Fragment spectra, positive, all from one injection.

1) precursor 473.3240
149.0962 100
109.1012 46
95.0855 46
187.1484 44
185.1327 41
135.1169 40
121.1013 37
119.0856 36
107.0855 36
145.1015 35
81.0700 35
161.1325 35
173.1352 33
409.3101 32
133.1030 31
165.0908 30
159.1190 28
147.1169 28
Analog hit: Platanic acid | CC(=O)C1CCC2(C(=O)O)CCC3(C)C(CCC4C5(C)CCC(O)C(C)(C)C5CCC43C)C12 | [M+H]+ | delta +13.9793 | +O -H2. That gives C29H44O5 ([M+H]+). Likely change: CH2 oxidized to a carbonyl. Treat the relationship as a lead only. Elutes at 4.7 min.
Peak formulas, by exact mass: 81.0700: C6H9+; 95.0855: C7H11+; 107.0855: C8H11+; 109.1012: C8H13+; 119.0856: C9H11+; 121.1013: C9H13+; 135.1169: C10H15+; 145.1015: C11H13+; 147.1169: C11H15+; 149.0962: C10H13O+; 161.1325: C12H17+; 185.1327: C14H17+; 187.1484: C14H19+; 409.3101: C28H41O2+

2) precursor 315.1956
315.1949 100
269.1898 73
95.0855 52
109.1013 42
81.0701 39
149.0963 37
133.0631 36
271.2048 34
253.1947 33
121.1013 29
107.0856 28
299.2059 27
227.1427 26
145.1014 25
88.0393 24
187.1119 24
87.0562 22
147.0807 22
The ion is C20H27O3+. Elutes at 4.7 min.
Chance of each structure for C20H26O3 [M+H]+: 8% CC(C)c1ccc2c(c1)C(=O)CC1C(C)(C(=O)O)CCCC21C; 4% 12-Oxograndiflorenic acid, C=C1CC23CCC4C(C)(C(=O)O)CCCC4(C)C2=CC(=O)C1C3; 88% other
Peak formulas, by exact mass: 81.0701: C6H9+; 95.0855: C7H11+; 107.0856: C8H11+; 109.1013: C8H13+; 121.1013: C9H13+; 145.1014: C11H13+; 147.0807: C10H11O+; 149.0963: C10H13O+; 187.1119: C13H15O+; 227.1427: C16H19O+; 253.1947: C19H25+; 269.1898: C19H25O+; 271.2048: C19H27O+; 315.1949: C20H27O3+ precursor

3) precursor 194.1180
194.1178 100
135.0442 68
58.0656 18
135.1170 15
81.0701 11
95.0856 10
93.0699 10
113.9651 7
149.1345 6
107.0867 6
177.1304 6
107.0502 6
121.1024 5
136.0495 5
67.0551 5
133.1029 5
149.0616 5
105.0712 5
The ion is C11H16NO2+. Elutes at 4.7 min.
Chance of each structure for C11H16NO2 [M]+: 30% (4-carboxyphenyl)methyl-trimethylazanium, C[N+](C)(C)Cc1ccc(C(=O)O)cc1; 70% other
Peak formulas, by exact mass: 58.0656: C3H8N+; 67.0551: C5H7+; 81.0701: C6H9+; 93.0699: C7H9+; 95.0856: C7H11+; 107.0502: C7H7O+; 107.0867: C8H11+; 135.0442: C8H7O2+; 135.1170: C10H15+; 194.1178: C11H16NO2+ precursor

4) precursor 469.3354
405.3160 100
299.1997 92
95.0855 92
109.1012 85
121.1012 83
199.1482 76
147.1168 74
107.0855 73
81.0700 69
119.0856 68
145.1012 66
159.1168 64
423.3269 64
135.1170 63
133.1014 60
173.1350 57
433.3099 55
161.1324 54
The ion is C30H45O4+. Elutes at 4.8 min.
Peak formulas, by exact mass: 81.0700: C6H9+; 95.0855: C7H11+; 107.0855: C8H11+; 109.1012: C8H13+; 119.0856: C9H11+; 121.1012: C9H13+; 133.1014: C10H13+; 135.1170: C10H15+; 145.1012: C11H13+; 147.1168: C11H15+; 159.1168: C12H15+; 161.1324: C12H17+; 199.1482: C15H19+; 299.1997: C20H27O2+; 405.3160: C29H41O+; 423.3269: C29H43O2+; 433.3099: C30H41O2+

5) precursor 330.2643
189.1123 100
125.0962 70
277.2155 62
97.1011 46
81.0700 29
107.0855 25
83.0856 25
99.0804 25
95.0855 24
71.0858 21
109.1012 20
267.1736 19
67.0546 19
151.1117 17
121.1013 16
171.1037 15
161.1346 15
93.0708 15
Ion C18H36NO4+, likely [M+NH4]+ of C18H32O4; structure open. Elutes at 4.8 min.
Peak formulas, by exact mass: 67.0546: C5H7+; 71.0858: C5H11+; 81.0700: C6H9+; 83.0856: C6H11+; 93.0708: C7H9+; 95.0855: C7H11+; 97.1011: C7H13+; 99.0804: C6H11O+; 107.0855: C8H11+; 109.1012: C8H13+; 121.1013: C9H13+; 125.0962: C8H13O+; 151.1117: C10H15O+; 189.1123: C9H17O4+; 277.2155: C18H29O2+

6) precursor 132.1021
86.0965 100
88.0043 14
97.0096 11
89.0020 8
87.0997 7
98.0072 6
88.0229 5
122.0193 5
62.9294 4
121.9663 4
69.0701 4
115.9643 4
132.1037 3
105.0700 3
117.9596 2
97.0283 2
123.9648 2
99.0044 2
Ion C6H14NO2+, likely [M+H]+ of C6H13NO2; structure open. Likely class: Carboxylic acids and derivatives. Elutes at 4.8 min.
Chance of each structure for C6H13NO2 [M+H]+: 13% Leucine, CC(C)CC(N)C(=O)O; 6% Isoleucine, CCC(C)C(N)C(=O)O; 4% Norleucine, CCCCC(N)C(=O)O; 77% other
Peak formulas, by exact mass: 69.0701: C5H9+; 86.0965: C5H12N+

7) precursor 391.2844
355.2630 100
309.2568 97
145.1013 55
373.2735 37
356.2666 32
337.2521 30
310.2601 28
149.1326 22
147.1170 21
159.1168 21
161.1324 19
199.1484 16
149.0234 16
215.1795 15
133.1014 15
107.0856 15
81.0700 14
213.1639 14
Level 2: 12-Ketolithocholic acid | C24H38O4 | [M+H]+ | CC(CCC(=O)O)C1CCC2C3CCC4CC(O)CCC4(C)C3CC(=O)C12C. Elutes at 4.9 min.
Peak formulas, by exact mass: 81.0700: C6H9+; 107.0856: C8H11+; 133.1014: C10H13+; 145.1013: C11H13+; 147.1170: C11H15+; 149.1326: C11H17+; 159.1168: C12H15+; 161.1324: C12H17+; 199.1484: C15H19+; 213.1639: C16H21+; 215.1795: C16H23+; 309.2568: C23H33+; 337.2521: C24H33O+; 355.2630: C24H35O2+; 373.2735: C24H37O3+

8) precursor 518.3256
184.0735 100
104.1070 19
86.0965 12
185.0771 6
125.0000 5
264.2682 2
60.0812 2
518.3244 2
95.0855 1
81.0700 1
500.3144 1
Level 3: LPC 18:3 | C26H48NO7P | [M+H]+. Elutes at 4.9 min.
Peak formulas, by exact mass: 86.0965: C5H12N+; 104.1070: C5H14NO+; 125.0000: C2H6O4P+; 184.0735: C5H15NO4P+; 518.3244: C26H49NO7P+ precursor

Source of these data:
Species: Mus musculus
Mass spectrometer: Q-Exactive
Preparation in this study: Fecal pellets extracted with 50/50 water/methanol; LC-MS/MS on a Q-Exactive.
Treatment: room air control
Setting: On counter
Time: collection 4
Genotype: LDLR knockout
Material: feces
Dose: 4 weeks
Medium: high-fat diet
Latitude and longitude as deposited: 32.84 N, 117.26 W
Extract: 50/50 water/methanol
Cage: 11
Dataset: Mouse Fecal Metabolites
